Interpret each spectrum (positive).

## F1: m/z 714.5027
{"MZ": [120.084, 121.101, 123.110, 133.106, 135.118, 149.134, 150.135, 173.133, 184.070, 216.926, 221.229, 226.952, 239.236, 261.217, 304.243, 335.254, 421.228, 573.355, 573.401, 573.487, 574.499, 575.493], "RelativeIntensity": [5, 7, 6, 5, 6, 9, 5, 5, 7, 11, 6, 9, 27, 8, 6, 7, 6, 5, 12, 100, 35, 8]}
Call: Composition C39H73NO8P+; not identified further. Observed at 8.9 min.
Annotated peaks: m/z 121.101 C9H13+; m/z 173.133 C13H17+; m/z 239.236 C16H31O+; m/z 573.355 C30H54O8P+; m/z 573.487 C37H65O4+

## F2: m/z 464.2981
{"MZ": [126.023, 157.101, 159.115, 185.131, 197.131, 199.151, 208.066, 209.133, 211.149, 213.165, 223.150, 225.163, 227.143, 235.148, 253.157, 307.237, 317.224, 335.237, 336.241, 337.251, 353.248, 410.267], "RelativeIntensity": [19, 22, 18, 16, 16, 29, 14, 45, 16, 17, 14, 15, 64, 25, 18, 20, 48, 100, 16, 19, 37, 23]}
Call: Level 3: related to the [M+H]+ ion of glycocholic acid, CC(CCC(=O)NCC(=O)O)C1CCC2C3C(O)CC4CC(O)CCC4(C)C3CC(O)C12C, with -H2 (-2.0157 Da). Ion C26H42NO6+, neutral C26H41NO6. The link is tentative. Observed at 4.3 min.
Annotated peaks: m/z 157.101 C12H13+; m/z 159.115 C12H15+; m/z 185.131 C14H17+; m/z 197.131 C15H17+; m/z 209.133 C16H17+; m/z 211.149 C16H19+; m/z 225.163 C17H21+; m/z 227.143 C16H19O+; m/z 235.148 C18H19+; m/z 253.157 C18H21O+; m/z 317.224 C24H29+; m/z 335.237 C24H31O+; m/z 337.251 C24H33O+; m/z 353.248 C24H33O2+; m/z 410.267 C26H36NO3+

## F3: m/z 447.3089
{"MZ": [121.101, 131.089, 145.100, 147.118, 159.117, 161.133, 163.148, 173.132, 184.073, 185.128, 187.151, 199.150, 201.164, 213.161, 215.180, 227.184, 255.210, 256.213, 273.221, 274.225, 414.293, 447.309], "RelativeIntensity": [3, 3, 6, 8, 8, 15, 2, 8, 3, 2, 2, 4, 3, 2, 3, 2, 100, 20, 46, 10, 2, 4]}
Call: Ion C27H43O5+, likely [M+H]+ of C27H42O5; structure open. Observed at 6.4 min.
Annotated peaks: m/z 145.100 C11H13+; m/z 147.118 C11H15+; m/z 159.117 C12H15+; m/z 161.133 C12H17+; m/z 173.132 C13H17+; m/z 255.210 C19H27+; m/z 273.221 C19H29O+; m/z 447.309 precursor
Ranked candidates for C27H42O5 [M+H]+: CC1COC2(OC3CC4C5CCC6CC(O)CCC6(C)C5CCC4(C)C3C2C)C(O)C1=O 30%; CC1C2C(CC3C4CCC5CC(O)CCC5(C)C4CCC32C)OC12CCC(C(=O)O)CO2 (in silico) 4%; other 66%

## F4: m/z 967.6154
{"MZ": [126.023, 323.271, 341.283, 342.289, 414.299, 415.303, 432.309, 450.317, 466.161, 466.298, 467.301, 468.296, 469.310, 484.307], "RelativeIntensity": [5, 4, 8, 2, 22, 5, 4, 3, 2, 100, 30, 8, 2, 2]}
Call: Composition C52H91N2O10S2+; not identified further. Class: Steroids and steroid derivatives. Observed at 5.4 min.
Annotated peaks: m/z 341.283 C24H37O+; m/z 414.299 C26H40NO3+; m/z 432.309 C26H42NO4+

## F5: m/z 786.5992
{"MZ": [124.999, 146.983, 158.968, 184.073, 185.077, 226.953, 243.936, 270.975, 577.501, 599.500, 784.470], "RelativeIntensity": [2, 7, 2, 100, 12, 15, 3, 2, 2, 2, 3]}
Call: Composition C44H85NO8P+; not identified further. Class: Glycerophospholipids. Observed at 12.1 min.
Annotated peaks: m/z 146.983 C4H4O4P+; m/z 184.073 C5H15NO4P+

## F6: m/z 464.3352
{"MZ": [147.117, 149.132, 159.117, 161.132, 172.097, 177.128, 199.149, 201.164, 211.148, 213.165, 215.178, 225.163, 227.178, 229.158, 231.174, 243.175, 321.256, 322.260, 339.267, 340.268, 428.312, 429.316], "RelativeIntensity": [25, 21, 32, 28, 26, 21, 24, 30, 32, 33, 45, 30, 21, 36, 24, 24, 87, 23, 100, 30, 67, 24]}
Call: Putatively Ala-DCA (C27H45NO5, [M+H]+): CC(NC(=O)CCC(C)C1CCC2C3CCC4CC(O)CCC4(C)C3CC(O)C12C)C(=O)O Ambiguous: CC(CCC(=O)NCCC(=O)O)C1CCC2C3CCC4CC(O)CCC4(C)C3CC(O)C12C fits too. Observed at 5.5 min.
Annotated peaks: m/z 147.117 C11H15+; m/z 149.132 C11H17+; m/z 159.117 C12H15+; m/z 161.132 C12H17+; m/z 172.097 C8H14NO3+; m/z 177.128 C12H17O+; m/z 199.149 C15H19+; m/z 201.164 C15H21+; m/z 211.148 C16H19+; m/z 213.165 C16H21+; m/z 215.178 C16H23+; m/z 225.163 C17H21+; m/z 227.178 C17H23+; m/z 229.158 C16H21O+; m/z 231.174 C16H23O+; m/z 243.175 C17H23O+; m/z 321.256 C24H33+; m/z 339.267 C24H35O+; m/z 428.312 C27H42NO3+

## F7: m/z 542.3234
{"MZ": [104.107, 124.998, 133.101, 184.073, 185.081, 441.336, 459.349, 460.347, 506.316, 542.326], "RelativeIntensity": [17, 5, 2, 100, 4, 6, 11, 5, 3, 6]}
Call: Level 3: LPC 20:5 | C28H48NO7P | [M+H]+. Observed at 5.6 min.
Annotated peaks: m/z 104.107 C5H14NO+; m/z 184.073 C5H15NO4P+; m/z 542.326 precursor

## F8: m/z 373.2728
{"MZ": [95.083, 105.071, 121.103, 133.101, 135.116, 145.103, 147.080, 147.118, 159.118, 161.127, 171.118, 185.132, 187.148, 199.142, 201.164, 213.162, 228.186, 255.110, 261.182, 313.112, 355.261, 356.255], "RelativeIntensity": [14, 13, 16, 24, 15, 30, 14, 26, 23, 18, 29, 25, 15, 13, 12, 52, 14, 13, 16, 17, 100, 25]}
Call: Composition C24H37O3+; not identified further. Observed at 4.4 min.
Annotated peaks: m/z 133.101 C10H13+; m/z 135.116 C10H15+; m/z 147.080 C10H11O+; m/z 171.118 C13H15+; m/z 185.132 C14H17+; m/z 187.148 C14H19+; m/z 201.164 C15H21+; m/z 213.162 C16H21+; m/z 355.261 C24H35O2+

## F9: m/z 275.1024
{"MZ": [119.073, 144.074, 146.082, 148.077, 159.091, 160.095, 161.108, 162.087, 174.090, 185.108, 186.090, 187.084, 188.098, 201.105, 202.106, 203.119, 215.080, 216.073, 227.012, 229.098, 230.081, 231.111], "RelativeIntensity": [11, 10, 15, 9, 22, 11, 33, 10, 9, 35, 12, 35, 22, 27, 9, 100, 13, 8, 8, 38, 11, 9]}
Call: Tentative composition C14H15N2O4+. Observed at 4.3 min.
Annotated peaks: m/z 159.091 C10H11N2+; m/z 161.108 C10H13N2+; m/z 174.090 C11H12NO+; m/z 185.108 C12H13N2+; m/z 186.090 C12H12NO+; m/z 203.119 C12H15N2O+; m/z 215.080 C12H11N2O2+; m/z 229.098 C13H13N2O2+; m/z 230.081 C13H12NO3+; m/z 231.111 C13H15N2O2+

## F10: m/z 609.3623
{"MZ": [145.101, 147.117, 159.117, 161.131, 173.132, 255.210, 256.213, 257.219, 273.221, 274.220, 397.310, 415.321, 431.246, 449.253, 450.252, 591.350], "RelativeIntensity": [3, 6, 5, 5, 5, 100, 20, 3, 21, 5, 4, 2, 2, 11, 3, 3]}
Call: Ion C33H53O10+, likely [M+H]+ of C33H52O10; structure open. Observed at 5.5 min.
Annotated peaks: m/z 147.117 C11H15+; m/z 159.117 C12H15+; m/z 161.131 C12H17+; m/z 173.132 C13H17+; m/z 255.210 C19H27+; m/z 273.221 C19H29O+; m/z 397.310 C27H41O2+; m/z 449.253 C25H37O7+

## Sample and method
Source given for the study: animalia
Mass spectrometer: maXis
Preparation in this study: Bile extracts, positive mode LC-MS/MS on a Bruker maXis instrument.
Material: bile
Method: positive mode LC-MS/MS, maXis
Study: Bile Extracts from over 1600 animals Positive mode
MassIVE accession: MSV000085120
